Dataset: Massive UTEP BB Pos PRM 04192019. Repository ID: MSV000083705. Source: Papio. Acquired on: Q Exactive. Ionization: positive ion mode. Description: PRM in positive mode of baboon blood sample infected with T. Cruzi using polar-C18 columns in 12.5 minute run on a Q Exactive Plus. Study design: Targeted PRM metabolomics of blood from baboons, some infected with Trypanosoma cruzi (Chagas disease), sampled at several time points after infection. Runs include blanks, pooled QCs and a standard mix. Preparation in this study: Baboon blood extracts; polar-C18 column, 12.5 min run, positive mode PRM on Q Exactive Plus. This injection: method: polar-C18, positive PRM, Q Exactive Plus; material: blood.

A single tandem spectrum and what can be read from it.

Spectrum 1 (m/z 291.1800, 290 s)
55.055,147 [C4H7+]; 57.034,109 [C3H5O+]; 57.071,1000 [C4H9+]; 67.055,161 [C5H7+]; 69.034,360 [C4H5O+]; 71.086,76 [C5H11+]; 79.055,128 [C6H7+]; 81.034,92 [C5H5O+]
81.070,148 [C6H9+]; 83.050,103 [C5H7O+]; 85.029,75 [C4H5O2+]; 86.985,70; 91.055,181 [C7H7+]; 93.070,146 [C7H9+]; 95.086,140 [C7H11+]; 105.070,155 [C8H9+]
109.065,90 [C7H9O+]; 109.102,98 [C8H13+]; 111.043,110 [C6H7O2+]; 121.064,91 [C8H9O+]; 127.112,295 [C8H15O+]; 129.054,175 [C6H9O3+]; 133.065,135 [C9H9O+]; 273.168,156 [C14H25O5+ loss of H2O]
-> Ion C14H27O6+, likely [M+H]+ of C14H26O6; structure open. (p = 0.80)
